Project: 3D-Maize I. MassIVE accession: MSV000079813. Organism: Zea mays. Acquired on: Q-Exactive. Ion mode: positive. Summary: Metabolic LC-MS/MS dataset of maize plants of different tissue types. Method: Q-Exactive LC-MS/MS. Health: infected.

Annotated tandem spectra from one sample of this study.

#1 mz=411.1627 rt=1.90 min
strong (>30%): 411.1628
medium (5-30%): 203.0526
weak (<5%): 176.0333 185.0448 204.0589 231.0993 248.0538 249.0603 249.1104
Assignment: Likely formula C18H28O9 ([M+Na]+, ion C18H28NaO9+).
Peak formulas, by exact mass: 185.0448 C8H9O5+; 203.0526 C6H12NaO6+; 231.0993 C12H16NaO3+; 248.0538 C9H12O8+•; 249.0603 C9H13O8+; 249.1104 C12H18NaO4+; 411.1628 C18H28NaO9+ (precursor)

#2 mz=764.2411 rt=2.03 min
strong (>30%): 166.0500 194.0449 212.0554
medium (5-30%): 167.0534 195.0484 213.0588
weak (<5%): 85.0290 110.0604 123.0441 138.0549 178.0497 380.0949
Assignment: Not annotated.

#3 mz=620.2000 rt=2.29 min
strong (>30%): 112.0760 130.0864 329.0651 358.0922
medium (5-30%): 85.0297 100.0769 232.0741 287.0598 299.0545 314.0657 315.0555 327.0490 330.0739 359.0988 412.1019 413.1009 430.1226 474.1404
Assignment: Likely formula C29H33NO14 ([M+H]+, ion C29H34NO14+).
Peak formulas, by exact mass: 112.0760 C6H10NO+; 130.0864 C6H12NO2+; 232.0741 C13H12O4+•; 299.0545 C16H11O6+; 314.0657 C16H12NO6+; 315.0555 C9H15O12+; 329.0651 C17H13O7+; 358.0922 C18H16NO7+; 359.0988 C15H19O10+; 412.1019 C21H18NO8+; 474.1404 C23H24NO10+

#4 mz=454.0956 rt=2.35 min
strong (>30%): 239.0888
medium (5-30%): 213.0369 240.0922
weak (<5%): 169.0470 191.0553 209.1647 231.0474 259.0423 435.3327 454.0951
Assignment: Likely formula C17H21NO12 ([M+Na]+, ion C17H21NNaO12+). This ion alone may not settle the call.
Peak formulas, by exact mass: 213.0369 C7H10NaO6+; 239.0888 C10H16NaO5+; 454.0951 C17H21NNaO12+ (precursor)

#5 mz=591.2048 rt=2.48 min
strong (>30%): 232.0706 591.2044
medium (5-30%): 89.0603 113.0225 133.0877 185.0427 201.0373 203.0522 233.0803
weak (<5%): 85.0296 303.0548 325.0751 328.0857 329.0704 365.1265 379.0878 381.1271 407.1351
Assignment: Likely formula C27H36O13 ([M+Na]+, ion C27H36NaO13+).
Peak formulas, by exact mass: 89.0603 C4H9O2+; 185.0427 C6H10NaO5+; 201.0373 C6H10NaO6+; 203.0522 C6H12NaO6+; 232.0706 C11H13NaO4+•; 233.0803 C13H13O4+; 325.0751 C9H18NaO11+; 329.0704 C8H18NaO12+; 379.0878 C14H19O12+; 407.1351 C20H23O9+; 591.2044 C27H36NaO13+ (precursor)
Possible structures for C27H36O13 [M+Na]+ (probability): Citrusin B, COc1cc(C(O)C(CO)Oc2c(OC)cc(C=CCO)cc2OC)ccc1OC1OC(CO)C(O)C(O)C1O, p=6%; COc1cc(C(O)C(COC2OC(CO)C(O)C(O)C2O)Oc2c(OC)cc(C=CCO)cc2OC)ccc1O, p=5%; Guaiacylglycerol beta-sinapyl ether 7-O-glucoside, COc1cc(C(OC2OC(CO)C(O)C(O)C2O)C(CO)Oc2c(OC)cc(C=CCO)cc2OC)ccc1O, p=5%; other, p=84%

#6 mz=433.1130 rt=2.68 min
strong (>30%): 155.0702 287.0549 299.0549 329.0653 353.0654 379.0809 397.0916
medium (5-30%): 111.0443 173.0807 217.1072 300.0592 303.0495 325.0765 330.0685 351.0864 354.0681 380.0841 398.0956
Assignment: The ion is C21H21O10+. Likely class: Flavonoids.
Peak formulas, by exact mass: 111.0443 C6H7O2+; 155.0702 C8H11O3+; 173.0807 C8H13O4+; 287.0549 C15H11O6+; 299.0549 C16H11O6+; 303.0495 C15H11O7+; 329.0653 C17H13O7+; 351.0864 C20H15O6+; 353.0654 C19H13O7+; 379.0809 C21H15O7+; 397.0916 C21H17O8+

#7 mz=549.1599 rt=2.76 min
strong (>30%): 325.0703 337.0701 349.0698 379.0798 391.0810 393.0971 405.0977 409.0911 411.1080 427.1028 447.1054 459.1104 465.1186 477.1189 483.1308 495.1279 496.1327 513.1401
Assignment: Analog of Isoschaftoside (O=c1cc(-c2ccc(O)cc2)oc2c(C3OC(CO)C(O)C(O)C3O)c(O)c(C3OCC(O)C(O)C3O)c(O)c12); mass difference -15.9949, -O. Formula C26H28O13, [M+H]+. Probably one oxygen fewer (a deoxy form); the site is not known. The formula is firmer than the structure.
Peak formulas, by exact mass: 325.0703 C18H13O6+; 337.0701 C19H13O6+; 405.0977 C23H17O7+; 411.1080 C22H19O8+; 427.1028 C22H19O9+; 459.1104 C26H19O8+; 465.1186 C25H21O9+; 477.1189 C26H21O9+; 483.1308 C25H23O10+; 495.1279 C26H23O10+; 513.1401 C26H25O11+

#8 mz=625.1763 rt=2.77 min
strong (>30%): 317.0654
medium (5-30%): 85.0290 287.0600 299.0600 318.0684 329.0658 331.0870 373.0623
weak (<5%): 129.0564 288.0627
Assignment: The ion is C28H33O16+. Likely class: Flavonoids.
Peak formulas, by exact mass: 85.0290 C4H5O2+; 317.0654 C16H13O7+; 329.0658 C17H13O7+; 331.0870 C10H19O12+; 373.0623 C11H17O14+

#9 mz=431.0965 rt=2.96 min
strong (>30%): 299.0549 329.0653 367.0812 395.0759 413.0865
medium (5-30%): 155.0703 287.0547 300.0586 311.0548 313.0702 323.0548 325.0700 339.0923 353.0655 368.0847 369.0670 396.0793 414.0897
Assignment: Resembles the [M+H-H2O]+ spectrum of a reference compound (O=C1c2c(O)cc(O)cc2OC(c2ccc(O)c(OC3OC(CO)C(O)C(O)C3O)c2)C1O, m/z 449.1078); the precursor differs by -H2O. That gives C21H19O10+. The link is tentative.
Peak formulas, by exact mass: 287.0547 C15H11O6+; 299.0549 C16H11O6+; 311.0548 C17H11O6+; 313.0702 C17H13O6+; 325.0700 C18H13O6+; 329.0653 C17H13O7+; 353.0655 C19H13O7+; 367.0812 C20H15O7+; 395.0759 C21H15O8+; 413.0865 C21H17O9+

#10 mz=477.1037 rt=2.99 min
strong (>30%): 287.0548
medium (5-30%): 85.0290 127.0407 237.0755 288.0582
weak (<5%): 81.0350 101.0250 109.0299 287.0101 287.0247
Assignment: Likely formula C22H20O12 ([M+H]+, ion C22H21O12+). Likely class: Flavonoids.
Peak formulas, by exact mass: 85.0290 C4H5O2+; 237.0755 C12H13O5+; 287.0247 C7H11O12+; 287.0548 C15H11O6+
Possible structures for C22H20O12 [M+H]+ (probability): O=C(O)CC1OC(Oc2c(-c3ccc(O)cc3)oc3cc(O)cc(O)c3c2=O)C(O)C(O)C1O, p=17%; other, p=83%

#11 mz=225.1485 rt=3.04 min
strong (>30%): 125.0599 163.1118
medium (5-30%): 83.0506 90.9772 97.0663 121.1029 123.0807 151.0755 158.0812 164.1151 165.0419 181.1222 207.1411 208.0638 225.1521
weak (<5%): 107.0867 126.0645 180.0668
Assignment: Likely formula C13H20O3 ([M+H]+, ion C13H21O3+).
Peak formulas, by exact mass: 107.0867 C8H11+; 123.0807 C8H11O+; 125.0599 C7H9O2+; 151.0755 C9H11O2+; 163.1118 C11H15O+; 181.1222 C11H17O2+

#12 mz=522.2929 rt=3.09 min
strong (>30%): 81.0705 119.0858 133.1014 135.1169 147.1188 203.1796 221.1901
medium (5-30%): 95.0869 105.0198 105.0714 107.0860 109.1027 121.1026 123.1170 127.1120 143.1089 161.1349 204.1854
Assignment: Likely formula C24H40O11 ([M+NH4]+, ion C24H44NO11+).
Peak formulas, by exact mass: 81.0705 C6H9+; 107.0860 C8H11+; 119.0858 C9H11+; 123.1170 C9H15+; 127.1120 C8H15O+; 133.1014 C10H13+; 135.1169 C10H15+; 203.1796 C15H23+; 221.1901 C15H25O+

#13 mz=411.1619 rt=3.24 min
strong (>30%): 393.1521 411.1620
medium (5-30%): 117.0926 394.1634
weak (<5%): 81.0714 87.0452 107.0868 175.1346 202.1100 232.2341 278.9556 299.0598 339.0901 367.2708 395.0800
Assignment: Likely formula C18H28O9 ([M+Na]+, ion C18H28NaO9+). This ion alone may not settle the call.
Peak formulas, by exact mass: 87.0452 C4H7O2+; 393.1521 C18H26NaO8+; 411.1620 C18H28NaO9+ (precursor)

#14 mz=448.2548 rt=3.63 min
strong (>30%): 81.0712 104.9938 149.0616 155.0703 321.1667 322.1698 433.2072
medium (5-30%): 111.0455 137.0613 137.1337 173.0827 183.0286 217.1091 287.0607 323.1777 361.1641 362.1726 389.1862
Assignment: Unknown.

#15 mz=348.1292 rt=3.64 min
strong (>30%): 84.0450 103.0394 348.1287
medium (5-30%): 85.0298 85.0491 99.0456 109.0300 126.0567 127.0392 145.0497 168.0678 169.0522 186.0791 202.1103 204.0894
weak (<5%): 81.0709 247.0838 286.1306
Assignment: The ion is C14H22NO9+. This ion alone may not settle the call.
Peak formulas, by exact mass: 84.0450 C4H6NO+; 103.0394 C4H7O3+; 127.0392 C6H7O3+; 145.0497 C6H9O4+; 348.1287 C14H22NO9+ (precursor)

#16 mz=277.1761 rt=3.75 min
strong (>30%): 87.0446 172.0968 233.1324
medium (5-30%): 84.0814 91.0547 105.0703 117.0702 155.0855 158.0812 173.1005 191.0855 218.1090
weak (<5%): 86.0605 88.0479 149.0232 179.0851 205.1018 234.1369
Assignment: The ion is C12H25N2O5+.
Peak formulas, by exact mass: 84.0814 C5H10N+; 87.0446 C4H7O2+; 91.0547 C7H7+; 105.0703 C8H9+; 117.0702 C9H9+; 158.0812 C7H12NO3+; 172.0968 C8H14NO3+

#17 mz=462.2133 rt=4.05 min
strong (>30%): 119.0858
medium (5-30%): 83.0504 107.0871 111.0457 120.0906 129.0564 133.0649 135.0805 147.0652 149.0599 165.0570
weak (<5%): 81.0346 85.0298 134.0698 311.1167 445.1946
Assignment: Likely formula C24H28O8 ([M+NH4]+, ion C24H32NO8+).
Peak formulas, by exact mass: 119.0858 C9H11+; 133.0649 C9H9O+; 135.0805 C9H11O+; 147.0652 C6H11O4+; 149.0599 C9H9O2+

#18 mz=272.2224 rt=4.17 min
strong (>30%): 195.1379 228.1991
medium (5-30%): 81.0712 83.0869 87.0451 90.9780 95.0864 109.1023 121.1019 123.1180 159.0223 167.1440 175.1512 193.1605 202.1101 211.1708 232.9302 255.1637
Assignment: The ion is C15H30NO3+.
Peak formulas, by exact mass: 87.0451 C4H7O2+; 95.0864 C7H11+; 109.1023 C8H13+; 121.1019 C9H13+; 123.1180 C9H15+; 167.1440 C11H19O+; 195.1379 C12H19O2+

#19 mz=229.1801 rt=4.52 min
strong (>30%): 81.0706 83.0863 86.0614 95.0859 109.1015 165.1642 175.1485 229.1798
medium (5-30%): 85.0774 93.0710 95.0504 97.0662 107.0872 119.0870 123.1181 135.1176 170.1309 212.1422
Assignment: Likely formula C13H24O3 ([M+H]+, ion C13H25O3+).
Peak formulas, by exact mass: 81.0706 C6H9+; 83.0863 C6H11+; 93.0710 C7H9+; 95.0859 C7H11+; 109.1015 C8H13+; 123.1181 C9H15+; 135.1176 C10H15+; 165.1642 C12H21+; 175.1485 C13H19+; 229.1798 C13H25O3+ (precursor)
Possible structures for C13H24O3 [M+H]+ (probability): 12-keto tridecanoic acid, CC(=O)CCCCCCCCCCC(=O)O, p=19%; other, p=81%

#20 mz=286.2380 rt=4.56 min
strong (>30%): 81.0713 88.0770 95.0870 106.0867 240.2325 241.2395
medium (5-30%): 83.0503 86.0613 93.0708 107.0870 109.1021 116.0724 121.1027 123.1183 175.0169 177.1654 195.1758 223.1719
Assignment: The ion is C16H32NO3+.
Peak formulas, by exact mass: 83.0503 C5H7O+; 93.0708 C7H9+; 106.0867 C4H12NO2+; 109.1021 C8H13+; 195.1758 C13H23O+; 240.2325 C15H30NO+

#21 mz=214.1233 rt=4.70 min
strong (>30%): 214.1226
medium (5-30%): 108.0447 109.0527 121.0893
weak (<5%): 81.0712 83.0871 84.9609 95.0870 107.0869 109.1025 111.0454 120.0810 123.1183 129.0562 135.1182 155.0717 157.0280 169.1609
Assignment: Likely formula C14H15NO ([M+H]+, ion C14H16NO+). Likely class: Benzene and substituted derivatives.
Peak formulas, by exact mass: 108.0447 C6H6NO+; 109.0527 C6H7NO+•; 120.0810 C8H10N+; 121.0893 C8H11N+•; 214.1226 C14H16NO+ (precursor)

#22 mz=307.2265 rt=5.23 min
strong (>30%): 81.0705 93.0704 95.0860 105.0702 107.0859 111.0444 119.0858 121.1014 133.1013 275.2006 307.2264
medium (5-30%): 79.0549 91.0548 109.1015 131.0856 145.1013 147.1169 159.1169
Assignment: The ion is C19H31O3+.
Peak formulas, by exact mass: 79.0549 C6H7+; 81.0705 C6H9+; 91.0548 C7H7+; 93.0704 C7H9+; 95.0860 C7H11+; 105.0702 C8H9+; 107.0859 C8H11+; 109.1015 C8H13+; 111.0444 C6H7O2+; 119.0858 C9H11+; 121.1014 C9H13+; 131.0856 C10H11+; 133.1013 C10H13+; 145.1013 C11H13+; 147.1169 C11H15+; 159.1169 C12H15+; 275.2006 C18H27O2+; 307.2264 C19H31O3+ (precursor)

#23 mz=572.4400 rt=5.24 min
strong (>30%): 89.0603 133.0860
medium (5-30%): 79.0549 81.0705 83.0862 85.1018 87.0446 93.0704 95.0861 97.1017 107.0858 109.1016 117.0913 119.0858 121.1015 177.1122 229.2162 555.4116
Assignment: Likely formula C28H58O10 ([M+NH4]+, ion C28H62NO10+).
Peak formulas, by exact mass: 79.0549 C6H7+; 81.0705 C6H9+; 83.0862 C6H11+; 85.1018 C6H13+; 87.0446 C4H7O2+; 89.0603 C4H9O2+; 93.0704 C7H9+; 95.0861 C7H11+; 97.1017 C7H13+; 107.0858 C8H11+; 109.1016 C8H13+; 117.0913 C6H13O2+; 119.0858 C9H11+; 121.1015 C9H13+; 133.0860 C6H13O3+; 177.1122 C8H17O4+; 229.2162 C14H29O2+; 555.4116 C28H59O10+
Possible structures for C28H58O10 [M+NH4]+ (probability): CCCCCCCCCCOCCOCCOCCOCCOCCOCCOCCOCCOCCO, p=46%; CC(C)CCCCCCCOCCOCCOCCOCCOCCOCCOCCOCCOCCO, p=5%; other, p=49%

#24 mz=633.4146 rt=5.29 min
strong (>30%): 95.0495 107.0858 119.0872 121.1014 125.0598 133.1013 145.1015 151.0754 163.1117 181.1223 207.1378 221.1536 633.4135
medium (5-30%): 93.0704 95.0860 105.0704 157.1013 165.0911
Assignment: Best ion formula, uncertain: C40H57O6+.
Peak formulas, by exact mass: 93.0704 C7H9+; 95.0495 C6H7O+; 95.0860 C7H11+; 105.0704 C8H9+; 107.0858 C8H11+; 121.1014 C9H13+; 125.0598 C7H9O2+; 133.1013 C10H13+; 145.1015 C11H13+; 151.0754 C9H11O2+; 157.1013 C12H13+; 163.1117 C11H15O+; 165.0911 C10H13O2+; 181.1223 C11H17O2+; 207.1378 C13H19O2+; 221.1536 C14H21O2+; 633.4135 C40H57O6+ (precursor)

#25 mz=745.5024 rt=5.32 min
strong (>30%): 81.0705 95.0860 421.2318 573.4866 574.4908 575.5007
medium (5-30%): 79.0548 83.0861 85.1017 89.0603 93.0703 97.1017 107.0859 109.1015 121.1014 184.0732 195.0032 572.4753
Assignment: Likely formula C40H73O10P ([M+H]+, ion C40H74O10P+). Likely class: Glycerophospholipids.
Peak formulas, by exact mass: 79.0548 C6H7+; 81.0705 C6H9+; 83.0861 C6H11+; 85.1017 C6H13+; 93.0703 C7H9+; 95.0860 C7H11+; 97.1017 C7H13+; 107.0859 C8H11+; 109.1015 C8H13+; 121.1014 C9H13+; 184.0732 C9H12O4+•; 573.4866 C37H65O4+

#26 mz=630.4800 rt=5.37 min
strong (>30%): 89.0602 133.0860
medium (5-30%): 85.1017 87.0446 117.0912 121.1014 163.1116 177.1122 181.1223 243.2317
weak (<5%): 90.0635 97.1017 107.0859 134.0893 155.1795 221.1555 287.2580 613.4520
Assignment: Best ion formula, uncertain: C31H68NO11+. Likely class: Organooxygen compounds.
Peak formulas, by exact mass: 85.1017 C6H13+; 87.0446 C4H7O2+; 89.0602 C4H9O2+; 97.1017 C7H13+; 117.0912 C6H13O2+; 121.1014 C9H13+; 133.0860 C6H13O3+; 163.1116 C11H15O+; 177.1122 C8H17O4+; 181.1223 C11H17O2+; 243.2317 C15H31O2+; 613.4520 C31H65O11+
Possible structures for C31H64O11 [M+NH4]+ (probability): CCCCCCCCCCCOCCOCCOCCOCCOCCOCCOCCOCCOCCOCCO, p=30%; CCCCCCCCCCOCC(C)OCCOCCOCCOCCOCCOCCOCCOCCOCCO (in silico), p=4%; other, p=66%

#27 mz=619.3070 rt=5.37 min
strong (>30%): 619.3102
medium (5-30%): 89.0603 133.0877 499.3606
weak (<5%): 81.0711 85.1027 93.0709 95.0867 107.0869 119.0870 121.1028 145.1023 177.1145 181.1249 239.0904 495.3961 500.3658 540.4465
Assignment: Unassigned.

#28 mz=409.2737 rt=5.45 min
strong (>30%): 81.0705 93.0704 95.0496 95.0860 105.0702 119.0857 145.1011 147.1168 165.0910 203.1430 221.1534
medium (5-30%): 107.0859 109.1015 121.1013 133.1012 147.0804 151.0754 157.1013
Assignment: The ion is C27H37O3+. Likely class: Prenol lipids.
Peak formulas, by exact mass: 81.0705 C6H9+; 93.0704 C7H9+; 95.0496 C6H7O+; 95.0860 C7H11+; 105.0702 C8H9+; 107.0859 C8H11+; 109.1015 C8H13+; 119.0857 C9H11+; 121.1013 C9H13+; 133.1012 C10H13+; 145.1011 C11H13+; 147.0804 C10H11O+; 147.1168 C11H15+; 151.0754 C9H11O2+; 157.1013 C12H13+; 165.0910 C10H13O2+; 203.1430 C14H19O+; 221.1534 C14H21O2+

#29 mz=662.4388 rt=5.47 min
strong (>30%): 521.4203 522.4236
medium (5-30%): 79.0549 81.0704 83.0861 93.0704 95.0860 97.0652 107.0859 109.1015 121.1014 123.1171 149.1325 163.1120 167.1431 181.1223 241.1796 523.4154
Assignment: The ion is C34H65NO9P+. Likely class: Glycerophospholipids.
Peak formulas, by exact mass: 79.0549 C6H7+; 81.0704 C6H9+; 83.0861 C6H11+; 93.0704 C7H9+; 95.0860 C7H11+; 97.0652 C6H9O+; 107.0859 C8H11+; 109.1015 C8H13+; 121.1014 C9H13+; 123.1171 C9H15+; 149.1325 C11H17+; 163.1120 C11H15O+; 167.1431 C11H19O+; 181.1223 C11H17O2+; 241.1796 C14H25O3+; 521.4203 C32H57O5+
